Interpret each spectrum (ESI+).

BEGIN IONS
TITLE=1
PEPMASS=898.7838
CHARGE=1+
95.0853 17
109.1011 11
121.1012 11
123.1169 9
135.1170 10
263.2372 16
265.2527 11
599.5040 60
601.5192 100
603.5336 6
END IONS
triacylglycerol; TG 54:5; C57H100O6; [M+NH4]+. Sum composition; the individual chains are not resolved. tR 27.4 min.
Fragment ions: 95.0853 = C7H11+ | 109.1011 = C8H13+ | 121.1012 = C9H13+ | 123.1169 = C9H15+ | 135.1170 = C10H15+ | 263.2372 = C18H31O+ | 265.2527 = C18H33O+ | 599.5040 = C39H67O4+ | 601.5192 = C39H69O4+ | 603.5336 = C39H71O4+

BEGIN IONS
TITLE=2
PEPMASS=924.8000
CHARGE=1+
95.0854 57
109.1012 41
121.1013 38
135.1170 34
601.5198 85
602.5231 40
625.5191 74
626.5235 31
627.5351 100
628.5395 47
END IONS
Level 3: TG 56:6 | C59H102O6 | [M+NH4]+. Only the total of carbons and double bonds is known. tR 27.4 min.
Fragment ions: 95.0854 = C7H11+ | 109.1012 = C8H13+ | 121.1013 = C9H13+ | 135.1170 = C10H15+ | 601.5198 = C39H69O4+ | 625.5191 = C41H69O4+ | 627.5351 = C41H71O4+

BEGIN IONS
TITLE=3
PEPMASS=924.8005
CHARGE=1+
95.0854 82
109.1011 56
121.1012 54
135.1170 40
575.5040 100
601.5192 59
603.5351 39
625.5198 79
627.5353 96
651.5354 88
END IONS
triacylglycerol; TG 56:6; C59H102O6; [M+NH4]+. Sum composition; the individual chains are not resolved. tR 27.6 min.
Fragment ions: 95.0854 = C7H11+ | 109.1011 = C8H13+ | 121.1012 = C9H13+ | 135.1170 = C10H15+ | 575.5040 = C37H67O4+ | 601.5192 = C39H69O4+ | 603.5351 = C39H71O4+ | 625.5198 = C41H69O4+ | 627.5353 = C41H71O4+ | 651.5354 = C43H71O4+

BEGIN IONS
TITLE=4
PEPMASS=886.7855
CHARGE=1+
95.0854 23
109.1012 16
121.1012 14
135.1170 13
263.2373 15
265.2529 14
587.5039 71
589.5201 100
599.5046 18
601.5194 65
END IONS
Lipid: TG 53:4 (C56H100O6, [M+NH4]+). Only the total of carbons and double bonds is known. tR 27.6 min.
Fragment ions: 95.0854 = C7H11+ | 109.1012 = C8H13+ | 121.1012 = C9H13+ | 135.1170 = C10H15+ | 263.2373 = C18H31O+ | 265.2529 = C18H33O+ | 587.5039 = C38H67O4+ | 589.5201 = C38H69O4+ | 599.5046 = C39H67O4+ | 601.5194 = C39H69O4+

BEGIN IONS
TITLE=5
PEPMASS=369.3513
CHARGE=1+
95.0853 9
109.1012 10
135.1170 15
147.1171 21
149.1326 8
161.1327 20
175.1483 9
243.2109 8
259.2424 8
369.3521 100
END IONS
The ion is C27H45+. Class: Steroids and steroid derivatives. tR 27.6 min.
Fragment ions: 95.0853 = C7H11+ | 109.1012 = C8H13+ | 135.1170 = C10H15+ | 147.1171 = C11H15+ | 149.1326 = C11H17+ | 161.1327 = C12H17+ | 175.1483 = C13H19+ | 243.2109 = C18H27+ | 259.2424 = C19H31+ | 369.3521 = C27H45+ precursor

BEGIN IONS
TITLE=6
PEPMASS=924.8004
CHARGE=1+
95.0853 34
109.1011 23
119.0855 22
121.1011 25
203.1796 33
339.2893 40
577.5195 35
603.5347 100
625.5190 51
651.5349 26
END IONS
Level 3: TG 56:6 | C59H102O6 | [M+NH4]+. tR 27.7 min.
Fragment ions: 95.0853 = C7H11+ | 109.1011 = C8H13+ | 119.0855 = C9H11+ | 121.1011 = C9H13+ | 203.1796 = C15H23+ | 339.2893 = C21H39O3+ | 577.5195 = C37H69O4+ | 603.5347 = C39H71O4+ | 625.5190 = C41H69O4+ | 651.5349 = C43H71O4+

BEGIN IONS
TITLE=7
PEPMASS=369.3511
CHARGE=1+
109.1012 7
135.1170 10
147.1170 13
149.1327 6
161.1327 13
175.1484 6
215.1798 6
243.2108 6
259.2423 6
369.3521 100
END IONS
The ion is C27H45+. Class: Steroids and steroid derivatives. tR 27.7 min.
Fragment ions: 109.1012 = C8H13+ | 135.1170 = C10H15+ | 147.1170 = C11H15+ | 149.1327 = C11H17+ | 161.1327 = C12H17+ | 175.1484 = C13H19+ | 215.1798 = C16H23+ | 243.2108 = C18H27+ | 259.2423 = C19H31+ | 369.3521 = C27H45+ precursor

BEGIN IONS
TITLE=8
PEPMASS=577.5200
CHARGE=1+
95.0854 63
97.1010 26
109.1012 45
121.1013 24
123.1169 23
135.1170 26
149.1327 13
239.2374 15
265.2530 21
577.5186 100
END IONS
The ion is C37H69O4+. Class: Glycerolipids. tR 27.8 min.
Fragment ions: 95.0854 = C7H11+ | 97.1010 = C7H13+ | 109.1012 = C8H13+ | 121.1013 = C9H13+ | 123.1169 = C9H15+ | 135.1170 = C10H15+ | 149.1327 = C11H17+ | 239.2374 = C16H31O+ | 265.2530 = C18H33O+ | 577.5186 = C37H69O4+ precursor

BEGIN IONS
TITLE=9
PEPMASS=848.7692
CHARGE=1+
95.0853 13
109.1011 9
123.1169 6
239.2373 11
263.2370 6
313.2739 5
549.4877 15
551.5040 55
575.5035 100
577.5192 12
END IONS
Lipid: TG 50:2 (C53H98O6, [M+NH4]+). Sum composition; the individual chains are not resolved. tR 27.8 min.
Fragment ions: 95.0853 = C7H11+ | 109.1011 = C8H13+ | 123.1169 = C9H15+ | 239.2373 = C16H31O+ | 263.2370 = C18H31O+ | 313.2739 = C19H37O3+ | 549.4877 = C35H65O4+ | 551.5040 = C35H67O4+ | 575.5035 = C37H67O4+ | 577.5192 = C37H69O4+

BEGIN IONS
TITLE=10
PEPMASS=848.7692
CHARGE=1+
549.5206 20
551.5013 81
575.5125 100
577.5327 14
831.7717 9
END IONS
The ion is C53H102NO6+. Class: Glycerolipids. tR 27.8 min.
Fragment ions: 551.5013 = C35H67O4+

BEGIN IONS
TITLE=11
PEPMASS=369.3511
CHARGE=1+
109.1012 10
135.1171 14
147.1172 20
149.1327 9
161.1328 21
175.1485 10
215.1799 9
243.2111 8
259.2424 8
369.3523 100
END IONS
The ion is C27H45+. Class: Steroids and steroid derivatives. tR 27.9 min.
Fragment ions: 109.1012 = C8H13+ | 135.1171 = C10H15+ | 147.1172 = C11H15+ | 149.1327 = C11H17+ | 161.1328 = C12H17+ | 175.1485 = C13H19+ | 215.1799 = C16H23+ | 243.2111 = C18H27+ | 259.2424 = C19H31+ | 369.3523 = C27H45+ precursor

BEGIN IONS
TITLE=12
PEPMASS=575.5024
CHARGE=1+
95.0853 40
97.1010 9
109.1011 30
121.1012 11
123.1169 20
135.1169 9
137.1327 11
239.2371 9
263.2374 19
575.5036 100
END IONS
The ion is C37H67O4+. Class: Glycerolipids. tR 27.9 min.
Fragment ions: 95.0853 = C7H11+ | 97.1010 = C7H13+ | 109.1011 = C8H13+ | 121.1012 = C9H13+ | 123.1169 = C9H15+ | 135.1169 = C10H15+ | 137.1327 = C10H17+ | 239.2371 = C16H31O+ | 263.2374 = C18H31O+ | 575.5036 = C37H67O4+ precursor

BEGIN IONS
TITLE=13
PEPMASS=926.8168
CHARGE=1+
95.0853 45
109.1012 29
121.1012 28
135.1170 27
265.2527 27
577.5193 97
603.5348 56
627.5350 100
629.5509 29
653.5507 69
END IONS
[M+NH4]+ of TG 56:5, C59H104O6 (rule-based lipid annotation). Only the total of carbons and double bonds is known. tR 28.0 min.
Fragment ions: 95.0853 = C7H11+ | 109.1012 = C8H13+ | 121.1012 = C9H13+ | 135.1170 = C10H15+ | 265.2527 = C18H33O+ | 577.5193 = C37H69O4+ | 603.5348 = C39H71O4+ | 627.5350 = C41H71O4+ | 629.5509 = C41H73O4+ | 653.5507 = C43H73O4+

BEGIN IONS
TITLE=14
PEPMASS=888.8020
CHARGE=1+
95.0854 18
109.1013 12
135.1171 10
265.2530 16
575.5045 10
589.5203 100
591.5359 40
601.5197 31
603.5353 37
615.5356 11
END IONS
triacylglycerol; TG 53:3; C56H102O6; [M+NH4]+. tR 28.0 min.
Fragment ions: 95.0854 = C7H11+ | 109.1013 = C8H13+ | 135.1171 = C10H15+ | 265.2530 = C18H33O+ | 575.5045 = C37H67O4+ | 589.5203 = C38H69O4+ | 591.5359 = C38H71O4+ | 601.5197 = C39H69O4+ | 603.5353 = C39H71O4+ | 615.5356 = C40H71O4+

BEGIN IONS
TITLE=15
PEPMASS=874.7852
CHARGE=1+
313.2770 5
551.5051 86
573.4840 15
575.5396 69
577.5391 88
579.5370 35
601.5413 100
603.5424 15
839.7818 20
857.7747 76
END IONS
Tentative composition C55H104NO6+. tR 28.0 min.
Fragment ions: 551.5051 = C35H67O4+ | 575.5396 = C38H71O3+ | 579.5370 = C37H71O4+ | 601.5413 = C36H73O6+

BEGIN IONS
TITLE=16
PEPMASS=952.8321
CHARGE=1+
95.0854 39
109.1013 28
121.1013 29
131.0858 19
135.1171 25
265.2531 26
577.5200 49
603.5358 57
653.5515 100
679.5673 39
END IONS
[M+NH4]+ of TG 58:6, C61H106O6 (rule-based lipid annotation). tR 28.0 min.
Fragment ions: 95.0854 = C7H11+ | 109.1013 = C8H13+ | 121.1013 = C9H13+ | 131.0858 = C10H11+ | 135.1171 = C10H15+ | 265.2531 = C18H33O+ | 577.5200 = C37H69O4+ | 603.5358 = C39H71O4+ | 653.5515 = C43H73O4+ | 679.5673 = C45H75O4+

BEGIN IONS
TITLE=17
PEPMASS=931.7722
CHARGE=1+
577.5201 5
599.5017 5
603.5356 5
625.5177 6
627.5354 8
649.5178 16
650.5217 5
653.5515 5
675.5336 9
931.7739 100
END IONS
Ion C59H104NaO6+, likely [M+Na]+ of C59H104O6; structure open. Class: Glycerolipids. tR 28.0 min.
Fragment ions: 577.5201 = C37H69O4+ | 603.5356 = C39H71O4+ | 653.5515 = C43H73O4+ | 675.5336 = C43H72NaO4+ | 931.7739 = C59H104NaO6+ precursor

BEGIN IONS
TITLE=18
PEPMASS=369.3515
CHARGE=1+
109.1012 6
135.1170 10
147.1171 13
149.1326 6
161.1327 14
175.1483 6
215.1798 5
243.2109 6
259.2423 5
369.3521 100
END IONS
The ion is C27H45+. Class: Steroids and steroid derivatives. tR 28.0 min.
Fragment ions: 109.1012 = C8H13+ | 135.1170 = C10H15+ | 147.1171 = C11H15+ | 149.1326 = C11H17+ | 161.1327 = C12H17+ | 175.1483 = C13H19+ | 215.1798 = C16H23+ | 243.2109 = C18H27+ | 259.2423 = C19H31+ | 369.3521 = C27H45+ precursor

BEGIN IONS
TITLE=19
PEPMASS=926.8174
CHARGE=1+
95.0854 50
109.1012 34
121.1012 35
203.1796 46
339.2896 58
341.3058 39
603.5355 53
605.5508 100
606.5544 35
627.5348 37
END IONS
Lipid: TG 56:5 (C59H104O6, [M+NH4]+). Only the total of carbons and double bonds is known. tR 28.1 min.
Fragment ions: 95.0854 = C7H11+ | 109.1012 = C8H13+ | 121.1012 = C9H13+ | 203.1796 = C15H23+ | 339.2896 = C21H39O3+ | 341.3058 = C21H41O3+ | 603.5355 = C39H71O4+ | 605.5508 = C39H73O4+ | 627.5348 = C41H71O4+

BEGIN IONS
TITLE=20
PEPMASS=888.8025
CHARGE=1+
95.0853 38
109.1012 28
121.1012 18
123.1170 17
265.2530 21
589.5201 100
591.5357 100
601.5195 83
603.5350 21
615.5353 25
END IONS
Lipid: TG 53:3 (C56H102O6, [M+NH4]+). Sum composition; the individual chains are not resolved. tR 28.1 min.
Fragment ions: 95.0853 = C7H11+ | 109.1012 = C8H13+ | 121.1012 = C9H13+ | 123.1170 = C9H15+ | 265.2530 = C18H33O+ | 589.5201 = C38H69O4+ | 591.5357 = C38H71O4+ | 601.5195 = C39H69O4+ | 603.5350 = C39H71O4+ | 615.5353 = C40H71O4+

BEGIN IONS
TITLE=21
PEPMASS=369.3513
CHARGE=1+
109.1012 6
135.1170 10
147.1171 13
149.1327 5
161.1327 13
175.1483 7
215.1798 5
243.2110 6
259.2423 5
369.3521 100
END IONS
The ion is C27H45+. Class: Steroids and steroid derivatives. tR 28.2 min.
Fragment ions: 109.1012 = C8H13+ | 135.1170 = C10H15+ | 147.1171 = C11H15+ | 149.1327 = C11H17+ | 161.1327 = C12H17+ | 175.1483 = C13H19+ | 215.1798 = C16H23+ | 243.2110 = C18H27+ | 259.2423 = C19H31+ | 369.3521 = C27H45+ precursor

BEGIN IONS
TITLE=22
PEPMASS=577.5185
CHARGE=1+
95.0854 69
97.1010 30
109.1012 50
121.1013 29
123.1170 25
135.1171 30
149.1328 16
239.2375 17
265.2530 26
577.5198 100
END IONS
The ion is C37H69O4+. Class: Glycerolipids. tR 28.2 min.
Fragment ions: 95.0854 = C7H11+ | 97.1010 = C7H13+ | 109.1012 = C8H13+ | 121.1013 = C9H13+ | 123.1170 = C9H15+ | 135.1171 = C10H15+ | 149.1328 = C11H17+ | 239.2375 = C16H31O+ | 265.2530 = C18H33O+ | 577.5198 = C37H69O4+ precursor

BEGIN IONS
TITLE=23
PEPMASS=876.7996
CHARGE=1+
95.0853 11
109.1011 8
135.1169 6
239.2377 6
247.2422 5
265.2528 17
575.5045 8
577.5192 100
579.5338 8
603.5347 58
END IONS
[M+NH4]+ of TG 52:2, C55H102O6 (rule-based lipid annotation). tR 28.3 min.
Fragment ions: 95.0853 = C7H11+ | 109.1011 = C8H13+ | 135.1169 = C10H15+ | 239.2377 = C16H31O+ | 247.2422 = C18H31+ | 265.2528 = C18H33O+ | 575.5045 = C37H67O4+ | 577.5192 = C37H69O4+ | 579.5338 = C37H71O4+ | 603.5347 = C39H71O4+

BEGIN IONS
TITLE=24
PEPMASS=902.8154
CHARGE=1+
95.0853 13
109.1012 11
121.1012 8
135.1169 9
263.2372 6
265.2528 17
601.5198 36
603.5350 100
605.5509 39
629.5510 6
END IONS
[M+NH4]+ of TG 54:3, C57H104O6 (rule-based lipid annotation). Sum composition; the individual chains are not resolved. tR 28.3 min.
Fragment ions: 95.0853 = C7H11+ | 109.1012 = C8H13+ | 121.1012 = C9H13+ | 135.1169 = C10H15+ | 263.2372 = C18H31O+ | 265.2528 = C18H33O+ | 601.5198 = C39H69O4+ | 603.5350 = C39H71O4+ | 605.5509 = C39H73O4+ | 629.5510 = C41H73O4+

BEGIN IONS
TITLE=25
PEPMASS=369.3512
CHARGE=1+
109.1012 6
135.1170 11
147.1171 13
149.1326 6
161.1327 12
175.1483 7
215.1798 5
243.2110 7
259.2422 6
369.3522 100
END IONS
The ion is C27H45+. Class: Steroids and steroid derivatives. tR 28.3 min.
Fragment ions: 109.1012 = C8H13+ | 135.1170 = C10H15+ | 147.1171 = C11H15+ | 149.1326 = C11H17+ | 161.1327 = C12H17+ | 175.1483 = C13H19+ | 215.1798 = C16H23+ | 243.2110 = C18H27+ | 259.2422 = C19H31+ | 369.3522 = C27H45+ precursor

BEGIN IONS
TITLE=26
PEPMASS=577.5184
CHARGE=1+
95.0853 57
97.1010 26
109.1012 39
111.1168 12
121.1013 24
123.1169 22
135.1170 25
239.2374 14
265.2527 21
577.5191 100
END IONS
The ion is C37H69O4+. Class: Glycerolipids. tR 28.4 min.
Fragment ions: 95.0853 = C7H11+ | 97.1010 = C7H13+ | 109.1012 = C8H13+ | 111.1168 = C8H15+ | 121.1013 = C9H13+ | 123.1169 = C9H15+ | 135.1170 = C10H15+ | 239.2374 = C16H31O+ | 265.2527 = C18H33O+ | 577.5191 = C37H69O4+ precursor

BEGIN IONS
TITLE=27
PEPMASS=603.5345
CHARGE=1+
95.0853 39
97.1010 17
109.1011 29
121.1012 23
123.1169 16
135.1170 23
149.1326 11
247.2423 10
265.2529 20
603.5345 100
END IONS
The ion is C39H71O4+. Class: Glycerolipids. tR 28.4 min.
Fragment ions: 95.0853 = C7H11+ | 97.1010 = C7H13+ | 109.1011 = C8H13+ | 121.1012 = C9H13+ | 123.1169 = C9H15+ | 135.1170 = C10H15+ | 149.1326 = C11H17+ | 247.2423 = C18H31+ | 265.2529 = C18H33O+ | 603.5345 = C39H71O4+ precursor

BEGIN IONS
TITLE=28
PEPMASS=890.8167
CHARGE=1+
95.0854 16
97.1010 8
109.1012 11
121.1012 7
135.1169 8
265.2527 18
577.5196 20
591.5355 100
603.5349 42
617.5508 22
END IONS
triacylglycerol; TG 53:2; C56H104O6; [M+NH4]+. Sum composition; the individual chains are not resolved. tR 28.4 min.
Fragment ions: 95.0854 = C7H11+ | 97.1010 = C7H13+ | 109.1012 = C8H13+ | 121.1012 = C9H13+ | 135.1169 = C10H15+ | 265.2527 = C18H33O+ | 577.5196 = C37H69O4+ | 591.5355 = C38H71O4+ | 603.5349 = C39H71O4+ | 617.5508 = C40H73O4+

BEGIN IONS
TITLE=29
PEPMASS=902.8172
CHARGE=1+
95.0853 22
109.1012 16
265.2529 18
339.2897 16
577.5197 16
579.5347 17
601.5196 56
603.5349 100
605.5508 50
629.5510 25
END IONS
[M+NH4]+ of TG 54:3, C57H104O6 (rule-based lipid annotation). Sum composition; the individual chains are not resolved. tR 28.5 min.
Fragment ions: 95.0853 = C7H11+ | 109.1012 = C8H13+ | 265.2529 = C18H33O+ | 339.2897 = C21H39O3+ | 577.5197 = C37H69O4+ | 579.5347 = C37H71O4+ | 601.5196 = C39H69O4+ | 603.5349 = C39H71O4+ | 605.5508 = C39H73O4+ | 629.5510 = C41H73O4+

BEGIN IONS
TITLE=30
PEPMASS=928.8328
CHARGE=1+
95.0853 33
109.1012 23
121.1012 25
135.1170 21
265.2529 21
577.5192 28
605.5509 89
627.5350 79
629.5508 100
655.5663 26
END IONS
Lipid: TG 56:4 (C59H106O6, [M+NH4]+). Only the total of carbons and double bonds is known. tR 28.5 min.
Fragment ions: 95.0853 = C7H11+ | 109.1012 = C8H13+ | 121.1012 = C9H13+ | 135.1170 = C10H15+ | 265.2529 = C18H33O+ | 577.5192 = C37H69O4+ | 605.5509 = C39H73O4+ | 627.5350 = C41H71O4+ | 629.5508 = C41H73O4+ | 655.5663 = C43H75O4+

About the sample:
Species: Homo sapiens
MS platform: LTQ Velos ETD
Run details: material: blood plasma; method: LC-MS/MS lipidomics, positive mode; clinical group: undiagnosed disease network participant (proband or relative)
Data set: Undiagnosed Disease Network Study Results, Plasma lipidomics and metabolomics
